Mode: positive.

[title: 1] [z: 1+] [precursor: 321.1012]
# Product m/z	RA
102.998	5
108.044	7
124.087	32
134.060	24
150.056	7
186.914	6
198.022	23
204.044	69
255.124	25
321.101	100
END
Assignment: Tentative: N4-Acetylsulfamethazine (C14H16N4O3S, [M+H]+), CC(O)=Nc1ccc(S(=O)(=O)Nc2nc(C)cc(C)n2)cc1, or a close isomer. Retention time: 2.7 min.
Annotated peaks: m/z 124.087 C6H10N3+ (C8H7NO3S lost); m/z 134.060 C8H8NO+ (C6H9N3O2S lost); m/z 198.022 C8H8NO3S+ (C6H9N3 lost); m/z 204.044 C6H10N3O3S+ (C8H7N lost); m/z 255.124 C14H15N4O+ (H2O2S lost); m/z 321.101 C14H17N4O3S+ (precursor)

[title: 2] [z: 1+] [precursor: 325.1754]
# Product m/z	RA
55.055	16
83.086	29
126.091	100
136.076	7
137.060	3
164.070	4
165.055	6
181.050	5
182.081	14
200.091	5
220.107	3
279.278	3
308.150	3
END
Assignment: Best ion formula, uncertain: C16H25N2O5+. (p = 0.58). Retention time: 2.9 min.
Annotated peaks: m/z 55.055 C4H7+; m/z 83.086 C6H11+; m/z 126.091 C7H12NO+ (C9H13NO4 lost); m/z 136.076 C8H10NO+ (C8H15NO4 lost); m/z 165.055 C9H9O3+ (C7H16N2O2 lost); m/z 181.050 C9H9O4+ (C7H16N2O lost); m/z 182.081 C9H12NO3+ (C7H13NO2 lost); m/z 200.091 C9H14NO4+ (C7H11NO lost)

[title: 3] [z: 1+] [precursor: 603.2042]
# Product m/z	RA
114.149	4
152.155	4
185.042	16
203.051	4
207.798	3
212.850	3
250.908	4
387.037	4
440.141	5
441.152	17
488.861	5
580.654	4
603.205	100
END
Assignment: Composition C28H36NaO13+; not identified further. (p = 0.95). Retention time: 3.2 min.
Annotated peaks: m/z 185.042 C6H10NaO5+; m/z 441.152 C22H26NaO8+ (C6H10O5 lost); m/z 603.205 C28H36NaO13+ (precursor)

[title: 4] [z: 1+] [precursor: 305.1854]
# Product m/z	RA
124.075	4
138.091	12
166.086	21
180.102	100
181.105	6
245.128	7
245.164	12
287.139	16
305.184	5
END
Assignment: Composition C17H25N2O3+; not identified further. (p = 0.98). Retention time: 3.4 min.
Annotated peaks: m/z 138.091 C8H12NO+ (C9H13NO2 lost); m/z 166.086 C9H12NO2+ (C8H13NO lost); m/z 180.102 C10H14NO2+ (C7H11NO lost); m/z 245.128 C14H17N2O2+ (C3H8O lost); m/z 245.164 C15H21N2O+ (C2H4O2 lost); m/z 305.184 C17H25N2O3+ (precursor)

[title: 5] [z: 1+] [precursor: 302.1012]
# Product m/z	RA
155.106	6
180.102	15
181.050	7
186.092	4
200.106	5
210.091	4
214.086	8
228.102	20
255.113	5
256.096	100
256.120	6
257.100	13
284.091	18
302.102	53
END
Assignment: Best ion formula, uncertain: C16H16NO5+. (p = 0.56). Retention time: 3.5 min.
Annotated peaks: m/z 181.050 C9H9O4+ (C7H7NO lost); m/z 186.092 C12H12NO+ (C4H4O4 lost); m/z 200.106 C13H14NO+ (C3H2O4 lost); m/z 210.091 C14H12NO+ (C2H4O4 lost); m/z 214.086 C13H12NO2+ (C3H4O3 lost); m/z 228.102 C14H14NO2+ (C2H2O3 lost); m/z 256.096 C15H14NO3+ (CH2O2 lost); m/z 284.091 C16H14NO4+ (H2O lost); m/z 302.102 C16H16NO5+ (precursor)

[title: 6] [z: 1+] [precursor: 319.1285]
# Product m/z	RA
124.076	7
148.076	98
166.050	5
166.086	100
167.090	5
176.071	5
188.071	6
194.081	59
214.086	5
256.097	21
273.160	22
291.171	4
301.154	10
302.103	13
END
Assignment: Best ion formula, uncertain: C16H19N2O5+. (p = 0.59). Retention time: 3.5 min.
Annotated peaks: m/z 124.076 C7H10NO+ (C9H9NO4 lost); m/z 148.076 C9H10NO+ (C7H9NO4 lost); m/z 166.050 C8H8NO3+ (C8H11NO2 lost); m/z 166.086 C9H12NO2+ (C7H7NO3 lost); m/z 176.071 C10H10NO2+ (C6H9NO3 lost); m/z 188.071 C11H10NO2+ (C5H9NO3 lost); m/z 194.081 C10H12NO3+ (C6H7NO2 lost); m/z 214.086 C13H12NO2+ (C3H7NO3 lost); m/z 256.097 C15H14NO3+ (CH5NO2 lost); m/z 302.103 C16H16NO5+ (NH3 lost)

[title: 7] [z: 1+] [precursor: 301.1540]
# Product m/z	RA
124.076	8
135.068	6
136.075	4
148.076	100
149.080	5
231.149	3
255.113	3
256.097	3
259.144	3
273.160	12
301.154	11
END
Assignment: Composition C17H21N2O3+; not identified further. (p = 1.00). Retention time: 3.5 min.
Annotated peaks: m/z 124.076 C7H10NO+ (C10H11NO2 lost); m/z 148.076 C9H10NO+ (C8H11NO2 lost); m/z 273.160 C16H21N2O2+ (CO lost); m/z 301.154 C17H21N2O3+ (precursor)

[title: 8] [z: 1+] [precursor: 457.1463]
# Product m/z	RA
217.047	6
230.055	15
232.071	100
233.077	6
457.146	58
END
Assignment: C22H26NaO9+; most likely C22H26O9 as [M+Na]+. No structure assigned. (p = 0.91). Retention time: 3.5 min.
Chance of each structure for C22H26O9 [M+Na]+: COc1cc(C(=O)C(CO)Oc2c(OC)cc(C=CCO)cc2OC)cc(OC)c1O (in silico) (0.12); COc1cc(C(O)C(CO)Oc2c(OC)cc(C=CCO)cc2OC)cc2c1OCO2 (in silico) (0.05); something else (0.83)
Annotated peaks: m/z 217.047 C10H10NaO4+; m/z 230.055 C11H11NaO4+•; m/z 232.071 C11H13NaO4+•; m/z 457.146 C22H26NaO9+ (precursor)

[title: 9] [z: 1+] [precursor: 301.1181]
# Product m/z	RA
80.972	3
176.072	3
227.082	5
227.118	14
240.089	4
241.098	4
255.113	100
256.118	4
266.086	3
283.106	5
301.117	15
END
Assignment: C16H17N2O4+; most likely C16H16N2O4 as [M+H]+. No structure assigned. (p = 0.84). Retention time: 3.7 min.
Chance of each structure for C16H16N2O4 [M+H]+: C=CC1=C(C)C(=CC2=C(C)C(=CCC(=O)O)C(=O)N2)NC1=O (in silico) (0.05); C=CC1=C(C)C(=O)NC1=CC1=C(C)C(=CCC(=O)O)C(=O)N1 (in silico) (0.05); something else (0.90)
Annotated peaks: m/z 227.082 C13H11N2O2+ (C3H6O2 lost); m/z 227.118 C14H15N2O+ (C2H2O3 lost); m/z 255.113 C15H15N2O2+ (CH2O2 lost); m/z 301.117 C16H17N2O4+ (precursor)

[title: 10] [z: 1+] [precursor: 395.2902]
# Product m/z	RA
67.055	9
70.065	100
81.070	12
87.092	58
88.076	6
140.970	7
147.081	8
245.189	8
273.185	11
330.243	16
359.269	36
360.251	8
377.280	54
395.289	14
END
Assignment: C22H39N2O4+; most likely C22H38N2O4 as [M+H]+. No structure assigned. (p = 0.82). Retention time: 4.5 min.
Annotated peaks: m/z 67.055 C5H7+; m/z 70.065 C4H8N+; m/z 81.070 C6H9+; m/z 87.092 C4H11N2+; m/z 88.076 C4H10NO+; m/z 147.081 C10H11O+; m/z 330.243 C21H32NO2+ (CH7NO2 lost); m/z 359.269 C22H35N2O2+ (2 H2O lost); m/z 377.280 C22H37N2O3+ (H2O lost); m/z 395.289 C22H39N2O4+ (precursor)

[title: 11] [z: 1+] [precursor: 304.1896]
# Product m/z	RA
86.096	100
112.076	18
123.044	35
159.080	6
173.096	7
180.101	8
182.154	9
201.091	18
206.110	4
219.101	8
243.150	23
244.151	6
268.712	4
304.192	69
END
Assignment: Composition C18H26NO3+; not identified further. (p = 1.00). Retention time: 4.6 min.
Annotated peaks: m/z 86.096 C5H12N+; m/z 112.076 C6H10NO+ (C12H16O2 lost); m/z 123.044 C7H7O2+ (C11H19NO lost); m/z 159.080 C11H11O+ (C7H15NO2 lost); m/z 173.096 C12H13O+ (C6H13NO2 lost); m/z 180.101 C10H14NO2+ (C8H12O lost); m/z 182.154 C11H20NO+ (C7H6O2 lost); m/z 201.091 C13H13O2+ (C5H13NO lost); m/z 219.101 C13H15O3+ (C5H11N lost); m/z 304.192 C18H26NO3+ (precursor)

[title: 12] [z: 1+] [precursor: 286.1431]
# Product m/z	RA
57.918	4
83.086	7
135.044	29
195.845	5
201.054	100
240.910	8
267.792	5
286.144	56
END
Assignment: Composition C17H20NO3+; not identified further. (p = 1.00). Retention time: 5.4 min.
Annotated peaks: m/z 83.086 C6H11+; m/z 135.044 C8H7O2+ (C9H13NO lost); m/z 201.054 C12H9O3+ (C5H11N lost); m/z 286.144 C17H20NO3+ (precursor)

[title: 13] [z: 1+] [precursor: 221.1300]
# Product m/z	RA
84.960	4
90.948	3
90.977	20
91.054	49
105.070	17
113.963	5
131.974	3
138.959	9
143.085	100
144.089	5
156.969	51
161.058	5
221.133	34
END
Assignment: Composition C15H18Na+; not identified further. This ion alone may not settle the call. (p = 0.96). Retention time: 5.4 min.
Annotated peaks: m/z 91.054 C7H7+ (C8H11Na lost); m/z 105.070 C8H9+ (C7H9Na lost); m/z 143.085 C11H11+ (C4H7Na lost)

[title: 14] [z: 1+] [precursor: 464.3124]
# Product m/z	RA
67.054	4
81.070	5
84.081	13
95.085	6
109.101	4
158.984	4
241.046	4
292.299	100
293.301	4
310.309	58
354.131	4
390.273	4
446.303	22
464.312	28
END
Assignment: [M+H]+ of LPE O-18:2, C23H46NO6P. (p = 0.92). Retention time: 6.5 min.
Annotated peaks: m/z 81.070 C6H9+; m/z 84.081 C5H10N+; m/z 95.085 C7H11+; m/z 109.101 C8H13+; m/z 292.299 C20H38N+ (C3H9O6P lost); m/z 310.309 C20H40NO+ (C3H7O5P lost); m/z 446.303 C23H45NO5P+ (H2O lost); m/z 464.312 C23H47NO6P+ (precursor)

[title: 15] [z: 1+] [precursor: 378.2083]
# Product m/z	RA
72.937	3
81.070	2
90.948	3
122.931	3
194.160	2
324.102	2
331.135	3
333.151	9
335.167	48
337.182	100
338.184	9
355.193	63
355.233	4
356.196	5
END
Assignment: Unassigned. Retention time: 6.9 min.

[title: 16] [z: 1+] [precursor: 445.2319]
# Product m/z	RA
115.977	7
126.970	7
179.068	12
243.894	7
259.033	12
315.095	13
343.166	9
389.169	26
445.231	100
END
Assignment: C20H39NaO7P+; most likely C20H39O7P as [M+Na]+. No structure assigned. (p = 0.91). Retention time: 7.3 min.
Chance of each structure for C20H39O7P [M+Na]+: dibutyl 2-dibutoxyphosphorylbutanedioate, CCCCOC(=O)CC(C(=O)OCCCC)P(=O)(OCCCC)OCCCC (0.53); CC(C)COC(=O)CC(C(=O)OCC(C)C)P(=O)(OCC(C)C)OCC(C)C (in silico) (0.04); something else (0.43)
Annotated peaks: m/z 179.068 C8H12NaO3+; m/z 259.033 C8H13NaO6P+ (C12H26O lost); m/z 343.166 C17H28O5P+ (C3H11NaO2 lost); m/z 389.169 C16H31NaO7P+ (C4H8 lost); m/z 445.231 C20H39NaO7P+ (precursor)

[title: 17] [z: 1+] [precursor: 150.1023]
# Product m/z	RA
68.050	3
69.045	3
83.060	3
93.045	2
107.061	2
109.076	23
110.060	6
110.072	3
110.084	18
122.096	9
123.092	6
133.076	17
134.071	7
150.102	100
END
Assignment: Composition C8H12N3+; not identified further. (p = 1.00). Retention time: 11.8 min.
Annotated peaks: m/z 68.050 C4H6N+ (C4H6N2 lost); m/z 69.045 C3H5N2+ (C5H7N lost); m/z 83.060 C4H7N2+ (C4H5N lost); m/z 93.045 C5H5N2+ (C3H7N lost); m/z 107.061 C6H7N2+ (C2H5N lost); m/z 109.076 C6H9N2+ (C2H3N lost); m/z 123.092 C7H11N2+ (HCN lost); m/z 133.076 C8H9N2+ (NH3 lost); m/z 134.071 C7H8N3+ (CH4 lost); m/z 150.102 C8H12N3+ (precursor)

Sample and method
Sample origin: Homo sapiens
MS platform: Q Exactive
Study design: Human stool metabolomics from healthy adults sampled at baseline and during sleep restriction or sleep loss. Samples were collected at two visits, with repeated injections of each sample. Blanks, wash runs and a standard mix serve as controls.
Time: visit 2
Treatment: sleep restriction/sleep loss
Extract: ethanol-water (9:1)
Material: stool
Method: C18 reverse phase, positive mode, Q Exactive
Data set: ONR Primary - Stool
Accession: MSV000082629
